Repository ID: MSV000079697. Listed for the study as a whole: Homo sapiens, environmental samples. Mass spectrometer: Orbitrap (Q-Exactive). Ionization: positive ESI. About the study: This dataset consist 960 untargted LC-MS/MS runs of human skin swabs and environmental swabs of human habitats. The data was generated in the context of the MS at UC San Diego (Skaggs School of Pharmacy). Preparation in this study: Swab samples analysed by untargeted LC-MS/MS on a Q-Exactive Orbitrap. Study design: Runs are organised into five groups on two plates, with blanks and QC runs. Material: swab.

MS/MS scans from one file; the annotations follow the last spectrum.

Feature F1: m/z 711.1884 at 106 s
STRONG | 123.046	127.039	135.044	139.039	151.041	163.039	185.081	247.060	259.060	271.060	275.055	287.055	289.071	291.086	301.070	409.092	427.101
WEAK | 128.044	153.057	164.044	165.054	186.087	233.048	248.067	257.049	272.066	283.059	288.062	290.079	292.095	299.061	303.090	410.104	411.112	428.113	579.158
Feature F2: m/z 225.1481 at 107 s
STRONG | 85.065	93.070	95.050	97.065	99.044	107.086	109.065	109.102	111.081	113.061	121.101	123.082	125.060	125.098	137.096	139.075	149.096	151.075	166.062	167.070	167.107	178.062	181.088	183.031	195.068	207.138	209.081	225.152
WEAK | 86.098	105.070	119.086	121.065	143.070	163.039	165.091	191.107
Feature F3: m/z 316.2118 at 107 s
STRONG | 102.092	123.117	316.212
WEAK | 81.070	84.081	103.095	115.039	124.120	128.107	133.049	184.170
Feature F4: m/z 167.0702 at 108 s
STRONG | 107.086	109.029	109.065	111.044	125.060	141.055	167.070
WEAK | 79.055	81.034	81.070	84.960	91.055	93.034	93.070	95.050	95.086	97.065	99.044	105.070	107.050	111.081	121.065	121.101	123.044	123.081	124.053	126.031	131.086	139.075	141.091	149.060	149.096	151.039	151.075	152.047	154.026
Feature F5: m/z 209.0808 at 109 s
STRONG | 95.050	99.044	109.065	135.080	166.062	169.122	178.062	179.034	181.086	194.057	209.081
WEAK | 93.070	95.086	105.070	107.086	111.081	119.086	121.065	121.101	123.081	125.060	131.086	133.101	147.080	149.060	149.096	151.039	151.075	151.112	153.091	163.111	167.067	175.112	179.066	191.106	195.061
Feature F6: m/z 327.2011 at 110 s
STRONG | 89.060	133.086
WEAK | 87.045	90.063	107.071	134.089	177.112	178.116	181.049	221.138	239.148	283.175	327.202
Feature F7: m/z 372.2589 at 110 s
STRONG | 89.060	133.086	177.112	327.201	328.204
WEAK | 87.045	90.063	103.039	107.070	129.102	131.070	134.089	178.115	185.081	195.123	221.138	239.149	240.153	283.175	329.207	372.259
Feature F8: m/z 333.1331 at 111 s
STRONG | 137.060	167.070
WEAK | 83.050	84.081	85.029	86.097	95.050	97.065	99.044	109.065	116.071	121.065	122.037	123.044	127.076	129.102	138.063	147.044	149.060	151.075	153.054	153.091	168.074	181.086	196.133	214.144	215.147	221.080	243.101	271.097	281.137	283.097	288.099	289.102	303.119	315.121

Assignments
F1 (711.1884): Likely formula C35H34O16 ([M+H]+, ion C35H35O16+). Class: Flavonoids.
Peak formulas, by exact mass: 127.039 C6H7O3+; 135.044 C8H7O2+; 139.039 C7H7O3+; 163.039 C9H7O3+; 165.054 C9H9O3+; 185.081 C9H13O4+; 247.060 C13H11O5+; 259.060 C14H11O5+; 271.060 C15H11O5+; 275.055 C14H11O6+; 283.059 C16H11O5+; 287.055 C15H11O6+; 289.071 C15H13O6+; 291.086 C15H15O6+; 292.095 C15H16O6+•; 299.061 C9H15O11+; 301.070 C16H13O6+; 409.092 C22H17O8+; 411.112 C15H23O13+; 427.101 C22H19O9+
Chance of each structure for C35H34O16 [M+H]+: Oc1cc(O)c2c(c1)OC(c1ccc(O)c(O)c1)C(OC1OCC(O)C(O)C1O)C2c1c(O)cc(O)c2c1OC(c1ccc(O)c(O)c1)C(O)C2 (in silico): 16%; Oc1cc(O)c2c(c1)OC(c1ccc(O)c(O)c1)C(O)C2c1c(OC2OCC(O)C(O)C2O)cc(O)c2c1OC(c1ccc(O)c(O)c1)C(O)C2: 6%; none of these: 78%
F2 (225.1481): The ion is best explained as C13H21O3+.
Peak formulas, by exact mass: 85.065 C5H9O+; 93.070 C7H9+; 95.050 C6H7O+; 97.065 C6H9O+; 99.044 C5H7O2+; 105.070 C8H9+; 107.086 C8H11+; 109.065 C7H9O+; 109.102 C8H13+; 111.081 C7H11O+; 119.086 C9H11+; 121.065 C8H9O+; 121.101 C9H13+; 125.060 C7H9O2+; 137.096 C9H13O+ loss of C4H8O2; 139.075 C8H11O2+ loss of C5H10O; 143.070 C7H11O3+ loss of C6H10; 149.096 C10H13O+ loss of C3H8O2; 151.075 C9H11O2+ loss of C4H10O; 165.091 C10H13O2+ loss of C3H8O; 167.070 C9H11O3+ loss of C4H10; 167.107 C10H15O2+ loss of C3H6O; 191.107 C12H15O2+ loss of CH6O; 207.138 C13H19O2+ loss of H2O
F3 (316.2118): Likely formula C16H29NO5 ([M+H]+, ion C16H30NO5+). Class: Fatty Acyls.
Peak formulas, by exact mass: 81.070 C6H9+; 102.092 C5H12NO+; 115.039 C5H7O3+; 123.117 C9H15+; 316.212 C16H30NO5+ (precursor)
Chance of each structure for C16H29NO5 [M+H]+: COC(=O)CCC(=O)OCCN1C(C)(C)CC(O)CC1(C)C: 11%; CC1(C)CC(OC(=O)CCCC(=O)O)CC(C)(C)N1CCO (in silico): 3%; COC(=O)CCC(=O)OC1CC(C)(C)N(CCO)C(C)(C)C1 (in silico): 3%; none of these: 83%
F4 (167.0702): Composition C9H11O3+; not identified further.
Peak formulas, by exact mass: 79.055 C6H7+ loss of C3H4O3; 81.034 C5H5O+ loss of C4H6O2; 81.070 C6H9+ loss of C3H2O3; 91.055 C7H7+ loss of C2H4O3; 93.034 C6H5O+ loss of C3H6O2; 93.070 C7H9+ loss of C2H2O3; 95.050 C6H7O+ loss of C3H4O2; 95.086 C7H11+ loss of C2O3; 97.065 C6H9O+ loss of C3H2O2; 99.044 C5H7O2+ loss of C4H4O; 105.070 C8H9+ loss of CH2O3; 107.050 C7H7O+ loss of C2H4O2; 109.029 C6H5O2+ loss of C3H6O; 109.065 C7H9O+ loss of C2H2O2; 111.044 C6H7O2+ loss of C3H4O; 111.081 C7H11O+ loss of C2O2; 121.065 C8H9O+ loss of CH2O2; 123.044 C7H7O2+ loss of C2H4O; 123.081 C8H11O+ loss of CO2; 125.060 C7H9O2+ loss of C2H2O; 126.031 C6H6O3+•; 139.075 C8H11O2+ loss of CO; 141.055 C7H9O3+ loss of C2H2; 149.060 C9H9O2+ loss of H2O; 151.039 C8H7O3+ loss of CH4; 167.070 C9H11O3+ (precursor)
F5 (209.0808): Composition C11H13O4+; not identified further.
Peak formulas, by exact mass: 93.070 C7H9+; 95.050 C6H7O+; 95.086 C7H11+; 99.044 C5H7O2+; 107.086 C8H11+; 109.065 C7H9O+; 119.086 C9H11+ loss of C2H2O4; 121.065 C8H9O+ loss of C3H4O3; 123.081 C8H11O+ loss of C3H2O3; 125.060 C7H9O2+ loss of C4H4O2; 131.086 C10H11+ loss of CH2O4; 135.080 C9H11O+ loss of C2H2O3; 149.060 C9H9O2+ loss of C2H4O2; 151.075 C9H11O2+ loss of C2H2O2; 153.091 C9H13O2+ loss of C2O2; 166.062 C9H10O3+•; 178.062 C10H10O3+•; 179.034 C9H7O4+ loss of C2H6; 181.086 C10H13O3+ loss of CO; 194.057 C10H10O4+•; 209.081 C11H13O4+ (precursor)
F6 (327.2011): Composition C14H31O8+; not identified further. Class: Organooxygen compounds.
Peak formulas, by exact mass: 89.060 C4H9O2+; 177.112 C8H17O4+; 327.202 C14H31O8+ (precursor)
F7 (372.2589): Likely formula C16H34O8 ([M+NH4]+, ion C16H38NO8+). Class: Organooxygen compounds.
Peak formulas, by exact mass: 89.060 C4H9O2+; 177.112 C8H17O4+; 239.149 C10H23O6+; 283.175 C12H27O7+ loss of C4H11NO; 327.201 C14H31O8+ loss of C2H7N; 372.259 C16H38NO8+ (precursor)
Chance of each structure for C16H34O8 [M+NH4]+: CCOCCOCCOCCOCCOCCOCCOCCO: 20%; none of these: 80%
F8 (333.1331): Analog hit: Epiafzelechin Trimethyl Ether | COc1ccc(C2Oc3cc(OC)cc(OC)c3CC2O)cc1 | [M+H]+ | delta +15.9949 | +O. So [M+H]+ of C18H20O6. Treat the relationship as a lead only.
Peak formulas, by exact mass: 95.050 C6H7O+; 109.065 C7H9O+; 121.065 C8H9O+; 123.044 C7H7O2+; 137.060 C8H9O2+; 151.075 C9H11O2+; 153.054 C8H9O3+; 167.070 C9H11O3+; 181.086 C10H13O3+
